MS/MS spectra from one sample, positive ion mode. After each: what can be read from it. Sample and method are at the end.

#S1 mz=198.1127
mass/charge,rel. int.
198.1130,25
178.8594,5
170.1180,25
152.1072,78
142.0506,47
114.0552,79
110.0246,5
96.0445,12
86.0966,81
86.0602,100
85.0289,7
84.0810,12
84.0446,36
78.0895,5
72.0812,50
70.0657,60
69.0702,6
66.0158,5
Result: The ion is C10H16NO3+. Confidence 0.99. Retention time: 1.0 min.

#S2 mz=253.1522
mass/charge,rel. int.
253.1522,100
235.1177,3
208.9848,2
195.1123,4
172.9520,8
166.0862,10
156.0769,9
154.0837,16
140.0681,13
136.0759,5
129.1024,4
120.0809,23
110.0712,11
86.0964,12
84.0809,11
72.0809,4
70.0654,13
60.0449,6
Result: Assigned ions: 154.0837 C6H13NNaO2+, 140.0681 C5H11NNaO2+, 120.0809 C8H10N+. Ion C11H22N2NaO3+, likely [M+Na]+ of C11H22N2O3; structure open. Class: Carboxylic acids and derivatives. Confidence 0.95. Retention time: 1.0 min.

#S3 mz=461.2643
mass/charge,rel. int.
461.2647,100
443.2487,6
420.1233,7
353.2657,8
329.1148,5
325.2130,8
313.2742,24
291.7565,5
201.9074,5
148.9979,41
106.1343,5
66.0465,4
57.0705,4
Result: Peaks explained: 353.2657 C19H38NaO4+, 313.2742 C19H37O3+, 148.9979 C2H7NaO4P+, 57.0705 C4H9+. Ion C21H43NaO7P+, likely [M+Na]+ of C21H43O7P; structure open. Class: Glycerophospholipids. Confidence 0.94. Retention time: 7.9 min.
Possible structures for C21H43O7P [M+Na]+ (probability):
- CCCCCCCCCCCCCCCC(=O)OCC(O)COP(=O)(OC)OC, p=0.46
- CCCCCCCCCCCCCCCC(=O)OCC(O)COP(=O)(O)OCC, p=0.20
- something else, p=0.34

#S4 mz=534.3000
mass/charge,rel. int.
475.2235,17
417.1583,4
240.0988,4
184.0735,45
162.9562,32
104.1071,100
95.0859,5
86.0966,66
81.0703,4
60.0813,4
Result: Fragment formulas: 104.1071 C5H14NO+, 86.0966 C5H12N+. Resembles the [M+Na]+ spectrum of LPC 16:0 (m/z 518.3217); the precursor differs by +S -O. Likely C24H50NO6PS, observed as [M+Na]+. The scaffold is a hypothesis. Retention time: 6.1 min.

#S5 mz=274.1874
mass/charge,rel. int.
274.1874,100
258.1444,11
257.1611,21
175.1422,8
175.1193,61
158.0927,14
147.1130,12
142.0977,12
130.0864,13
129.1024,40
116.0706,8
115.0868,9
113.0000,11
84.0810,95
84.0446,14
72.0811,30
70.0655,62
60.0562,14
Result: Fragments: 175.1193 C6H15N4O2+, 84.0810 C5H10N+, 72.0811 C4H10N+, 70.0655 C4H8N+. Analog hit: isoleucylarginine | CCC(C)C(N)C(=O)NC(CCCN=C(N)N)C(=O)O | [M+H]+ | delta -14.0157 | -CH2. Formula C11H23N5O3, [M+H]+. The scaffold is a hypothesis. Retention time: 0.3 min.

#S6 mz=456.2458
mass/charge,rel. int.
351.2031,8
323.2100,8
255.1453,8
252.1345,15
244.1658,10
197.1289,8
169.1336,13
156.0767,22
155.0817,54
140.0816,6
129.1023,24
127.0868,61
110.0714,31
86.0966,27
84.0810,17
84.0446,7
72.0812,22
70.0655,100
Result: Assigned ions: 127.0868 C6H11N2O+, 70.0655 C4H8N+. Ion C20H34N5O7+, likely [M+H]+ of C20H33N5O7; structure open. Class: Polypeptides. Confidence 0.97. Retention time: 0.6 min.
Possible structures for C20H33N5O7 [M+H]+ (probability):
- CC(C)C(NC(=O)C1CCCN1C(=O)C1CCCN1C(=O)CN)C(=O)NC(CO)C(=O)O (in silico), p=0.22
- something else, p=0.78

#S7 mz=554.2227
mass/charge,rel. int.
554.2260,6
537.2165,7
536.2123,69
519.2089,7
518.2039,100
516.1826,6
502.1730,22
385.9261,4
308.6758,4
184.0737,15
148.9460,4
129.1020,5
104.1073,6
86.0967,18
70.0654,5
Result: Main product ions: 536.2123 C26H34NO11+, 518.2039 C26H32NO10+, 502.1730 C25H28NO10+. Level 4: C26H35NO12 | [M+H]+. Retention time: 4.6 min.

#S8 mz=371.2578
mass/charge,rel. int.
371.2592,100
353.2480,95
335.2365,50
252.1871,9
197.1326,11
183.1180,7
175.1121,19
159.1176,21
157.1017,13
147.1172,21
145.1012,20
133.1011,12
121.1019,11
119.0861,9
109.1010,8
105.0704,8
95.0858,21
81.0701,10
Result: Fragment formulas: 353.2480 C24H33O2+, 335.2365 C24H31O+, 159.1176 C12H15+, 147.1172 C11H15+. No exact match. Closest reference: Deoxycholic acid, CC(CCC(=O)O)C1CCC2C3CCC4CC(O)CCC4(C)C3CC(O)C12C ([M+H-H2O]+ 375.2894), shifted by -4.0313 (-H4). Ion formula C24H35O3+. The formula is firmer than the structure. Retention time: 4.9 min.

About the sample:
Organism: Mus musculus
MS platform: Q Exactive
Study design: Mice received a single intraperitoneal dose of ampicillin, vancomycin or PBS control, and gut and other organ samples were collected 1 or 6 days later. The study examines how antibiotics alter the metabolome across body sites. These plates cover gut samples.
Extract: methanol-water (1:1)
Method: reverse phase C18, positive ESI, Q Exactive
Material: jejunum
Project: ABX 3D Mouse Plates 1-16
Keywords: 3DMouse
MassIVE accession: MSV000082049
